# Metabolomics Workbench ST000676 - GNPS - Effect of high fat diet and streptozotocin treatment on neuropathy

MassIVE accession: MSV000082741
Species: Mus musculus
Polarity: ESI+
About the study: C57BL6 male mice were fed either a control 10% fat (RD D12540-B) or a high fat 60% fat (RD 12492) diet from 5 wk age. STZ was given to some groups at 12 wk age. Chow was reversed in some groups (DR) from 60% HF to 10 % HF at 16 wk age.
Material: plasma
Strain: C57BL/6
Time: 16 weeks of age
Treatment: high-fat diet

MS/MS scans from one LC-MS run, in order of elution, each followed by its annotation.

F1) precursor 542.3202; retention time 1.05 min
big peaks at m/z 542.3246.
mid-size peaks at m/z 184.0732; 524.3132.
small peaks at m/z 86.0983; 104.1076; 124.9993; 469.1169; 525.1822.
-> C28H48NO7P, seen as [M+H]+: LPC 20:5.
Peak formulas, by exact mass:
- 542.3246 = C28H49NO7P+ precursor
- 524.3132 = C28H47NO6P+ (H2O lost)
- 184.0732 = C5H15NO4P+
- 124.9993 = C2H6O4P+
- 104.1076 = C5H14NO+

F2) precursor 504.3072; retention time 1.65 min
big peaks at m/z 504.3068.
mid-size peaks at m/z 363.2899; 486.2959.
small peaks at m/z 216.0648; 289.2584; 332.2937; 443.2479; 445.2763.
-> LPE 20:3, C25H46NO7P, [M+H]+; lysophosphatidylethanolamine by its class-specific fragments.
Peak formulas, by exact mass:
- 504.3068 = C25H47NO7P+ precursor
- 486.2959 = C25H45NO6P+ (H2O lost)
- 363.2899 = C23H39O3+
- 332.2937 = C22H38NO+

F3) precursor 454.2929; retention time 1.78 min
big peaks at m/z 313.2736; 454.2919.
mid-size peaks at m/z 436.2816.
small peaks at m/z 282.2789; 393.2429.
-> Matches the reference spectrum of LPE 16:0: C21H44NO7P, ion [M+H]+.
Peak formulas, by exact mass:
- 454.2919 = C21H45NO7P+ precursor
- 436.2816 = C21H43NO6P+ (H2O lost)
- 313.2736 = C19H37O3+
- 282.2789 = C18H36NO+

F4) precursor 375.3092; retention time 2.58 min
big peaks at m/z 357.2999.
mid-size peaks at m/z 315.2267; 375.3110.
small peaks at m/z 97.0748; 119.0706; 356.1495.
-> C21H43O5+; most likely C21H42O5 as [M+H]+. No structure assigned. Estimated probability 0.99.
Peak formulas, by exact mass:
- 375.3110 = C21H43O5+ precursor
- 357.2999 = C21H41O4+ (H2O lost)
Candidates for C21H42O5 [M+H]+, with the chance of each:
- [3-hydroxy-2,2-bis(hydroxymethyl)propyl] hexadecanoate, CCCCCCCCCCCCCCCC(=O)OCC(CO)(CO)CO 0.20
- something else 0.80

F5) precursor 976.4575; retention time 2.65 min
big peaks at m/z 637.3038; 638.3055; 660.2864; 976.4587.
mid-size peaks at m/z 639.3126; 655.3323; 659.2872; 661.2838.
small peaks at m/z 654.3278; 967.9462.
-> Unassigned.

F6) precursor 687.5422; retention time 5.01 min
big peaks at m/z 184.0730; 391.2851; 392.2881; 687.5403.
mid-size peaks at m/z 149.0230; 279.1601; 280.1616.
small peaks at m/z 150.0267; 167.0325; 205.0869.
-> Lipid: SM 33:2;O2 (C38H75N2O6P, [M+H]+).
Peak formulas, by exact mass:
- 687.5403 = C38H76N2O6P+ precursor
- 205.0869 = C12H13O3+
- 184.0730 = C5H15NO4P+
- 149.0230 = C8H5O3+

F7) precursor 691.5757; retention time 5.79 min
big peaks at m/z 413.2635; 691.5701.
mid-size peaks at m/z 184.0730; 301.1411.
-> sphingomyelin; SM 33:0;O2; C38H79N2O6P; [M+H]+.
Peak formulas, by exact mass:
- 691.5701 = C38H80N2O6P+ precursor
- 184.0730 = C5H15NO4P+

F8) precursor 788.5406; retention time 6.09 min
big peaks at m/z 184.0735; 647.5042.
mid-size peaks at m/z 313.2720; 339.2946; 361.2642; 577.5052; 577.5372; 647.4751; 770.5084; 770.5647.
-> C42H79NO10P+; most likely C42H78NO10P as [M+H]+. No structure assigned. Estimated probability 0.97.
Peak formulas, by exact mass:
- 770.5084 = C42H75O10P+•
- 577.5372 = C41H69O+
- 577.5052 = C33H69O7+
- 313.2720 = C19H37O3+
- 184.0735 = C5H15NO4P+

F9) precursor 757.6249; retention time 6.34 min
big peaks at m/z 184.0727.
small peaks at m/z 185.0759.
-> [M+H]+ of SM 38:2;O2, C43H85N2O6P. Estimated probability 0.93.
Peak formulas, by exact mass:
- 184.0727 = C5H15NO4P+

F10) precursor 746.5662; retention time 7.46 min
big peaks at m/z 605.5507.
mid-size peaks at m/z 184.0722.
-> The ion is C41H81NO8P+. Estimated probability 1.00.
Peak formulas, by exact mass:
- 605.5507 = C39H73O4+
- 184.0722 = C5H15NO4P+

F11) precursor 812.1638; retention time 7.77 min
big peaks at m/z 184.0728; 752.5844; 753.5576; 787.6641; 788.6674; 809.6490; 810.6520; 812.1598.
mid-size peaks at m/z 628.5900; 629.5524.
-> No annotation.

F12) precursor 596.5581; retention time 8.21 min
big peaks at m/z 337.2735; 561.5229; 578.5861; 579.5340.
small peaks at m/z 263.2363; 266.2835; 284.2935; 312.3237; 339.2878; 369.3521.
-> C37H74NO4+; most likely C37H70O4 as [M+NH4]+. No structure assigned. Estimated probability 0.97.
Peak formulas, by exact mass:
- 579.5340 = C37H71O4+ (NH3 lost)
- 561.5229 = C37H69O3+ (H2O + NH3 lost)
- 339.2878 = C21H39O3+
- 312.3237 = C20H42NO+
- 284.2935 = C18H38NO+
- 266.2835 = C18H36N+
- 263.2363 = C18H31O+

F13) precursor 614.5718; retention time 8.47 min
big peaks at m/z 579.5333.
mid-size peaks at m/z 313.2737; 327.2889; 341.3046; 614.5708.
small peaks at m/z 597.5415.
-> DG 34:0, C37H72O5, [M+NH4]+; diacylglycerol by its class-specific fragments. Sum composition; the individual chains are not resolved.
Peak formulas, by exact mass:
- 614.5708 = C37H76NO5+ precursor
- 597.5415 = C37H73O5+ (NH3 lost)
- 579.5333 = C37H71O4+ (H2O + NH3 lost)
- 341.3046 = C21H41O3+
- 327.2889 = C20H39O3+
- 313.2737 = C19H37O3+

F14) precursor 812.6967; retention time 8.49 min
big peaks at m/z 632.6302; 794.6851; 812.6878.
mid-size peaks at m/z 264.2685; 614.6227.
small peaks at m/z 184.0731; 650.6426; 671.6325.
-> Tentative: HexCer 18:1;O2/24:0 (C48H93NO8, [M+H]+).
Peak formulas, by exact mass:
- 812.6878 = C48H94NO8+ precursor
- 794.6851 = C48H92NO7+ (H2O lost)
- 632.6302 = C42H82NO2+
- 614.6227 = C42H80NO+
- 264.2685 = C18H34N+

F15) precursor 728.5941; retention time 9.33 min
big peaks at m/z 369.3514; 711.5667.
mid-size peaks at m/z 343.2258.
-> The ion is C47H79NNaO3+. This ion alone may not settle the call. Estimated probability 0.98.
Peak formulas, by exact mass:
- 711.5667 = C47H76NaO3+ (NH3 lost)

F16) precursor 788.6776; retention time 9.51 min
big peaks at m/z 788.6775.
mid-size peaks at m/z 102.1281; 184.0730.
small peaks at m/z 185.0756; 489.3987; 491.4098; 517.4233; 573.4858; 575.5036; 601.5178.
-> Formula only (level 4): ion C49H90NO6+; adduct uncertain.
Peak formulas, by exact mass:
- 788.6775 = C49H90NO6+ precursor
- 601.5178 = C39H69O4+
- 575.5036 = C37H67O4+
- 573.4858 = C37H65O4+
- 517.4233 = C33H57O4+
- 491.4098 = C31H55O4+
- 184.0730 = C9H12O4+•
- 102.1281 = C6H16N+

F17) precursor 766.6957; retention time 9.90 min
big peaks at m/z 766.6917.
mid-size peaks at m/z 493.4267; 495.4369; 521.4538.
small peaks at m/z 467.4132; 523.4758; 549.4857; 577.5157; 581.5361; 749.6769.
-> The ion is C47H92NO6+. Estimated probability 1.00.
Peak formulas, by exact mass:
- 766.6917 = C47H92NO6+ precursor
- 577.5157 = C37H69O4+
- 549.4857 = C35H65O4+
- 521.4538 = C33H61O4+
- 495.4369 = C31H59O4+
- 493.4267 = C31H57O4+

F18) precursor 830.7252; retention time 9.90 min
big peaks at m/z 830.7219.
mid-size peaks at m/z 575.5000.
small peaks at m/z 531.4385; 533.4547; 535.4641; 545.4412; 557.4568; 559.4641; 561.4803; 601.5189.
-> The ion is C52H96NO6+. Estimated probability 0.93.
Peak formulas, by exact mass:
- 830.7219 = C52H96NO6+ precursor
- 601.5189 = C39H69O4+
- 575.5000 = C37H67O4+
- 557.4568 = C36H61O4+
- 545.4412 = C34H59NO4+•
- 533.4547 = C34H61O4+
- 531.4385 = C34H59O4+

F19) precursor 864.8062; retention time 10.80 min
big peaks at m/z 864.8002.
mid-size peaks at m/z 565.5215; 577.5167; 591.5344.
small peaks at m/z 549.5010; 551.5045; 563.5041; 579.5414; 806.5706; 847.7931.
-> C54H106NO6+; most likely C54H102O6 as [M+NH4]+. No structure assigned. Likely class: Glycerolipids. Estimated probability 0.99.
Peak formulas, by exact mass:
- 864.8002 = C54H106NO6+ precursor
- 591.5344 = C38H71O4+
- 577.5167 = C37H69O4+
- 565.5215 = C36H69O4+
- 563.5041 = C36H67O4+
- 551.5045 = C35H67O4+

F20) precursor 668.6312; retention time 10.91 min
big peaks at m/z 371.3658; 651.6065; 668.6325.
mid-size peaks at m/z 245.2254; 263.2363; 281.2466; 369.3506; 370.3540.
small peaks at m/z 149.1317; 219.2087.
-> C45H82NO2+; most likely C45H78O2 as [M+NH4]+. No structure assigned. Estimated probability 0.95.
Peak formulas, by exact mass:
- 668.6325 = C45H82NO2+ precursor
- 651.6065 = C45H79O2+ (NH3 lost)
- 371.3658 = C27H47+
- 369.3506 = C27H45+
- 281.2466 = C18H33O2+
- 263.2363 = C18H31O+
- 245.2254 = C18H29+
- 149.1317 = C11H17+
Candidates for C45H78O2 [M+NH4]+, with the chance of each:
- CCCCCC=CCC=CCCCCCCCC(=O)OC1CCC2(C)C(CCC3C2CCC2(C)C(C(C)CCCC(C)C)CCC32)C1 0.43
- CCCCCC=CCC=CCCCCCCCC(=O)OCC(C)CCCC(C)C1CCC2C3CCC4CCCCC4(C)C3CCC12C 0.11
- CCCCCC=CCC=CCCCCCCCC(=O)OC1CCCC2CCC3C4CCC(C(C)CCCC(C)C)C4(C)CCC3C21C 0.03
- CCC=CCCC=CCCCCCCCCCC(=O)OC1CCC2C(CCC3C2CCC2C(C(C)CCC(CC)C(C)C)CCC23)C1 0.03
- something else 0.40

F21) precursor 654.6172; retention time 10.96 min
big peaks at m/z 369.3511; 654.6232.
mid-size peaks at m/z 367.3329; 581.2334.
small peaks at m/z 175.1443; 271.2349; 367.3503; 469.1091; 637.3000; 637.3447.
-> cholesteryl ester; CE 17:1; C44H76O2; [M+NH4]+.
Peak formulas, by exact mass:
- 654.6232 = C44H80NO2+ precursor
- 369.3511 = C27H45+
